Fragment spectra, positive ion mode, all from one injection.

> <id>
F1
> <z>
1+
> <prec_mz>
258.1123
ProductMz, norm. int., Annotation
194.0964, 118, C14H12N+ (CH2O2 + H2O lost)
196.1120, 51, C14H14N+ (CH2O3 lost)
207.0679, 30, 
210.0914, 306, C14H12NO+ (CH4O2 lost)
222.0915, 999, C15H12NO+ (2 H2O lost)
223.0948, 56, 
240.1019, 791, C15H14NO2+ (H2O lost)
241.1052, 46, 
Result: Putatively 3-Hydroxymethylmefenamic acid (C15H15NO3, [M+H]+): C(O)c1cccc(Nc2ccccc2C(=O)O)c1C. Elutes at 3.0 min.

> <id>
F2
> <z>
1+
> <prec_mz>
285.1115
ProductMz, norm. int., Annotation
60.0813, 23, 
81.0700, 8, 
85.0286, 232, C4H5O2+
86.0966, 9, 
97.1012, 10, 
107.0857, 8, 
125.0598, 8, 
125.0962, 20, 
143.1069, 7, 
149.0961, 9, 
153.0549, 7, 
165.0550, 18, C9H9O3+ (C8H8O lost)
167.0704, 20, C9H11O3+ (C8H6O lost)
179.0856, 34, C14H11+ (C3H6O4 lost)
180.0570, 28, C13H8O+•
197.0596, 62, C13H9O2+ (C4H8O2 lost)
203.1066, 13, C13H15O2+ (C4H2O2 lost)
205.1229, 10, 
207.0805, 141, C15H11O+ (C2H6O3 lost)
207.1015, 44, 
208.0865, 13, 
211.0762, 25, C14H11O2+ (C3H6O2 lost)
211.1107, 11, 
212.0832, 79, C14H12O2+•
221.1176, 10, 
223.1330, 9, 
224.0837, 18, 
225.0912, 32, C15H13O2+ (C2H4O2 lost)
227.1280, 44, 
239.1067, 87, C16H15O2+ (CH2O2 lost)
240.1113, 9, 
249.1125, 17, 
253.0861, 15, C16H13O3+ (CH4O lost)
267.1012, 25, C17H15O3+ (H2O lost)
285.1119, 999, precursor
Result: Composition C17H17O4+; not identified further. Elutes at 3.0 min.

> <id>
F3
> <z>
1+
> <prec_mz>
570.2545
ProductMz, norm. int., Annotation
85.0285, 42, C4H5O2+
133.0647, 80, C9H9O+
137.0598, 999, C8H9O2+
141.0182, 38, 
151.0755, 272, C9H11O2+
153.0914, 33, 
163.0761, 33, 
165.0913, 75, C10H13O2+
177.0909, 154, C11H13O2+
180.1023, 48, C10H14NO2+
189.0911, 177, C12H13O2+
191.1073, 33, 
203.1067, 71, C13H15O2+
205.1230, 39, 
217.1222, 66, C14H17O2+
255.1016, 258, C16H15O3+
341.1751, 420, C21H25O4+
342.1794, 30, 
359.1856, 340, C21H27O5+
393.2276, 50, C22H33O6+ (C5H7NO6 lost)
447.3452, 33, 
Result: Ion C27H40NO12+, likely [M+NH4]+ of C27H36O12; structure open. Elutes at 2.9 min.

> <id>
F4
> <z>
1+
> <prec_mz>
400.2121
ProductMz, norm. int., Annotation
60.0812, 186, C3H10N+
85.0285, 477, C4H5O2+
144.1019, 83, C7H14NO2+
165.0698, 38, 
193.1012, 738, C15H13+
194.1044, 50, 
239.1066, 241, C16H15O2+ (C7H15NO3 lost)
323.1275, 999, C20H19O4+ (C3H11NO lost)
324.1309, 102, 
400.2122, 842, precursor
Result: Formula C23H29NO5 ([M+H]+), rings plus double bonds: 10. No structure assigned. Elutes at 3.0 min.

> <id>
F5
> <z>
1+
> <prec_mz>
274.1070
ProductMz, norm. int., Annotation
121.0284, 36, 
210.0913, 103, C14H12NO+ (CH2O2 + H2O lost)
211.0986, 61, 
212.1070, 91, C14H14NO+ (CH2O3 lost)
223.0628, 48, 
225.0754, 37, 
226.0863, 335, C14H12NO2+ (CH4O2 lost)
227.0965, 59, 
238.0863, 999, C15H12NO2+ (2 H2O lost)
239.0896, 61, 
256.0967, 799, C15H14NO3+ (H2O lost)
257.0993, 47, 
Result: Ion C15H16NO4+, likely [M+H]+ of C15H15NO4; structure open. Elutes at 3.0 min.
Structure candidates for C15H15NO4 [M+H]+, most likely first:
  Cc1c(CO)cccc1Nc1cc(O)ccc1C(=O)O (in silico) 0.07
  Cc1c(CO)cccc1Nc1c(O)cccc1C(=O)O (in silico) 0.05
  none of these 0.88

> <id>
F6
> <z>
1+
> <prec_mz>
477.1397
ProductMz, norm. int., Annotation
85.0285, 298, C4H5O2+
151.0390, 128, C8H7O3+
177.0547, 952, C10H9O3+
178.0581, 33, 
180.1017, 38, 
240.1018, 34, 
247.1685, 34, 
255.1015, 380, C16H15O3+
265.1793, 34, 
300.2160, 32, 
301.1064, 999, C17H17O5+ (C6H8O6 lost)
302.1093, 59, 
447.3464, 30, 
Result: Ion C23H25O11+, likely [M+H]+ of C23H24O11; structure open. Elutes at 3.0 min.

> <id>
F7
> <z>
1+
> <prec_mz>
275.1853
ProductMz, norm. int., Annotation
67.0546, 198, C5H7+
69.0702, 108, C5H9+
71.0494, 127, C4H7O+
79.0544, 184, C6H7+ (C8H20O5 lost)
81.0700, 476, C6H9+ (C8H18O5 lost)
83.0857, 72, C6H11+ (C8H16O5 lost)
85.0285, 87, C4H5O2+ (C10H22O3 lost)
85.0649, 102, C5H9O+ (C9H18O4 lost)
91.0543, 127, C7H7+ (C7H20O5 lost)
93.0699, 242, C7H9+ (C7H18O5 lost)
95.0856, 614, C7H11+ (C7H16O5 lost)
97.0648, 219, C6H9O+ (C8H18O4 lost)
99.0804, 59, C6H11O+ (C8H16O4 lost)
105.0699, 127, C8H9+ (C6H18O5 lost)
107.0856, 132, C8H11+ (C6H16O5 lost)
109.1012, 94, C8H13+ (C6H14O5 lost)
111.0441, 60, C6H7O2+ (C8H20O3 lost)
111.0805, 70, C7H11O+ (C7H16O4 lost)
119.0856, 284, C9H11+ (C5H16O5 lost)
121.1012, 195, C9H13+ (C5H14O5 lost)
123.0804, 90, C8H11O+ (C6H16O4 lost)
125.0597, 93, C7H9O2+ (C7H18O3 lost)
129.0547, 114, C6H9O3+ (C8H18O2 lost)
130.0500, 82, 
133.1012, 275, C10H13+ (C4H14O5 lost)
135.1168, 159, C10H15+ (C4H12O5 lost)
137.0963, 82, C9H13O+ (C5H14O4 lost)
161.1326, 999, C12H17+ (C2H10O5 lost)
175.1482, 199, C13H19+ (CH8O5 lost)
179.1431, 275, C12H19O+ (C2H8O4 lost)
185.1324, 181, C14H17+ (H10O5 lost)
197.1536, 712, C12H21O2+ (C2H6O3 lost)
203.1431, 243, C14H19O+ (H8O4 lost)
221.1538, 576, C14H21O2+ (3 H2O lost)
239.1642, 438, C14H23O3+ (2 H2O lost)
257.1748, 89, C14H25O4+ (H2O lost)
Result: Ion C14H27O5+, likely [M+H]+ of C14H26O5; structure open. Elutes at 2.9 min.

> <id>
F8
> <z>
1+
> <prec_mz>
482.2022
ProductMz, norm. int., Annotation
133.0648, 807, C9H9O+
151.0754, 999, C9H11O2+
152.0788, 39, 
177.0910, 109, C11H13O2+
271.1327, 91, C17H19O3+
356.1343, 44, C16H22NO8+ (C7H10O2 lost)
Result: Ion C23H32NO10+, likely [M+NH4]+ of C23H28O10; structure open. Elutes at 2.9 min.

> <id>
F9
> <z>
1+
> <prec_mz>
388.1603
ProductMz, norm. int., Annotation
107.0491, 45, C7H7O+
135.0804, 48, C9H11O+
141.0183, 42, C6H5O4+
154.0625, 151, C8H10O3+•
163.0755, 359, C10H11O2+
180.0781, 100, 
195.1016, 999, C11H15O3+ (C6H11NO6 lost)
196.1049, 54, 
Result: Ion C17H26NO9+, likely [M+NH4]+ of C17H22O9; structure open. Elutes at 2.9 min.
Structure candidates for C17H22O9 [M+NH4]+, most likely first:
  C=CCc1cc(OC)c(OC2OC(C(=O)O)C(O)C(O)C2O)c(OC)c1 (in silico) 0.16
  C=CCc1cc(OC)c(OC)c(OC2OC(C(=O)O)C(O)C(O)C2O)c1 (in silico) 0.04
  none of these 0.80

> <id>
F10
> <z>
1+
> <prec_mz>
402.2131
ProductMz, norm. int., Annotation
60.0813, 62, 
67.0546, 48, C5H7+
71.0495, 216, C4H7O+
79.0545, 36, 
81.0701, 78, C6H9+
83.0857, 43, C6H11+
85.0285, 103, C4H5O2+
85.0649, 869, C5H9O+
91.0542, 35, 
93.0699, 127, C7H9+
95.0856, 109, C7H11+
97.0649, 123, C6H9O+
105.0699, 85, C8H9+
107.0855, 330, C8H11+
109.0649, 70, C7H9O+
109.1012, 90, C8H13+
111.0805, 148, C7H11O+
119.0856, 77, C9H11+
121.1012, 326, C9H13+
123.0804, 100, C8H11O+
131.0855, 103, C10H11+
133.1012, 226, C10H13+
135.0804, 244, C9H11O+
135.1167, 43, C10H15+
145.1012, 57, C11H13+
147.1169, 117, C11H15+
149.0963, 57, C10H13O+
149.1326, 106, C11H17+
161.1326, 54, C12H17+
162.1131, 39, 
162.1358, 55, 
173.1326, 461, C13H17+
191.1068, 49, C12H15O2+
191.1431, 999, C13H19O+
192.1464, 55, 
Result: Ion C19H32NO8+, likely [M+NH4]+ of C19H28O8; structure open. Elutes at 2.9 min.

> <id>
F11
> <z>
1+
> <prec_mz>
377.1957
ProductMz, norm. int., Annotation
84.0809, 31, 
133.0649, 75, C9H9O+
137.0598, 999, C8H9O2+
151.0755, 232, C9H11O2+
165.0911, 58, C10H13O2+
177.0911, 163, C11H13O2+
189.0908, 150, C12H13O2+ (C9H16O4 lost)
203.1065, 46, C13H15O2+ (C8H14O4 lost)
217.1224, 52, C14H17O2+ (C7H12O4 lost)
341.1752, 157, C21H25O4+ (2 H2O lost)
Result: Composition C21H29O6+; not identified further. Likely class: Dibenzylbutane lignans. Elutes at 2.9 min.

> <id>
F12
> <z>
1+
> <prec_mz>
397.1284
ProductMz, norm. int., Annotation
85.0285, 73, C4H5O2+
131.0703, 97, C6H11O3+
141.0182, 46, C6H5O4+
165.0699, 72, C13H9+
166.0777, 35, 
178.0777, 113, C14H10+•
193.1012, 999, C15H13+
194.1046, 73, 
195.1169, 53, C15H15+
239.1068, 811, C16H15O2+ (C6H6O5 lost)
240.1100, 55, 
397.1284, 229, precursor
Result: Composition C22H21O7+; not identified further. This ion alone may not settle the call. Elutes at 3.1 min.

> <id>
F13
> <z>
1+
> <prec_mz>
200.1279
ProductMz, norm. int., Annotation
55.0548, 392, C4H7+ (C6H11NO3 lost)
67.0546, 84, C5H7+ (C5H11NO3 lost)
69.0338, 66, C4H5O+ (C6H13NO2 lost)
69.0702, 71, C5H9+ (C5H9NO3 lost)
76.0396, 999, C2H6NO2+ (C8H12O lost)
79.0544, 50, C6H7+ (C4H11NO3 lost)
81.0700, 79, C6H9+ (C4H9NO3 lost)
83.0857, 248, C6H11+ (C4H7NO3 lost)
97.1012, 858, C7H13+ (C3H5NO3 lost)
107.0856, 83, C8H11+ (C2H7NO3 lost)
125.0961, 509, C8H13O+ (C2H5NO2 lost)
154.1227, 59, C9H16NO+ (CH2O2 lost)
200.1281, 305, precursor
Result: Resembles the [M+H-H2O]+ spectrum of 3-hydroxynonanoyl glycine (CCCCCCC(O)CC(=O)NCC(=O)O, m/z 214.1438); the precursor differs by -CH2. That gives C10H18NO3+. Treat the relationship as a lead only. Elutes at 2.9 min.

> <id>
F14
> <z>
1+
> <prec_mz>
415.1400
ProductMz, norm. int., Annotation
85.0285, 121, C4H5O2+
91.0542, 90, C7H7+
97.0284, 40, 
113.0233, 35, 
133.1010, 40, C10H13+
141.0182, 36, 
147.1168, 37, 
165.0699, 94, C13H9+
166.0777, 45, 
175.1118, 39, 
178.0776, 130, C14H10+•
193.1012, 999, C15H13+
194.1051, 64, 
195.1168, 309, C15H15+
211.1119, 48, C15H15O+
222.0915, 113, 
237.1481, 38, 
238.1518, 76, 
239.1066, 716, C16H15O2+ (C6H8O6 lost)
239.1601, 33, 
240.1027, 97, 
397.1284, 139, C22H21O7+ (H2O lost)
415.1387, 49, precursor
Result: Composition C22H23O8+; not identified further. Likely class: Organooxygen compounds. Elutes at 3.1 min.

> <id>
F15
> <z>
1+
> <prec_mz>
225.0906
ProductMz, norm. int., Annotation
121.0285, 999, C7H5O2+ (C8H8 lost)
131.0492, 136, C9H7O+ (C6H6O lost)
149.0598, 65, C9H9O2+ (C6H4 lost)
197.0960, 31, 
210.0676, 181, C14H10O2+•
225.0913, 312, precursor
Result: Composition C15H13O2+; not identified further. Elutes at 3.0 min.

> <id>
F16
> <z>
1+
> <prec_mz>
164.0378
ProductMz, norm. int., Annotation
58.9955, 50, C2H3S+ (C3H7NO3 lost)
76.0218, 448, C2H6NS+ (C3H4O3 lost)
86.9900, 46, C3H3OS+ (C2H7NO2 lost)
105.0005, 143, C3H5O2S+ (C2H5NO lost)
118.0321, 83, C4H8NOS+ (CH2O2 lost)
122.0270, 999, C3H8NO2S+ (C2H2O lost)
131.0492, 37, 
137.0961, 47, 
Result: Level 2: N-acetyl-l-cysteine | C5H9NO3S | [M+H]+ | CC(=O)NC(CS)C(=O)O. Belongs to Organic acids and derivatives / Carboxylic acids and derivatives. Elutes at 3.1 min.

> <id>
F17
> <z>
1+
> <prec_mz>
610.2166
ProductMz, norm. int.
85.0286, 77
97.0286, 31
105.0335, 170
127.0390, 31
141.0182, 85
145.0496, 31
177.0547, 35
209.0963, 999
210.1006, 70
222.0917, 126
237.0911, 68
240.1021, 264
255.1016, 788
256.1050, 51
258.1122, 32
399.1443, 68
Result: Not annotated. Elutes at 3.0 min.

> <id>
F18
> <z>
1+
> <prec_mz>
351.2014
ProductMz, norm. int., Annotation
55.0548, 362, C4H7+
73.0651, 64, C4H9O+
77.0236, 194, C2H5O3+
131.0703, 999, C6H11O3+
Result: Tentative composition C16H31O8+. Elutes at 3.0 min.
Structure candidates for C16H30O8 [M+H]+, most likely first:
  CCC(COCC(CC)OCC(CC)OCC(=O)O)OCC(=O)O 0.22
  none of these 0.78

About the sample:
Source: Homo sapiens
Acquired on: Q Exactive
This injection: clinical group: healthy; material: urine; method: C18 positive ESI, Q Exactive; extract: methanol
Dataset: Amerindians UrbanizationGradient
Keywords: feces, urine, skin, urban
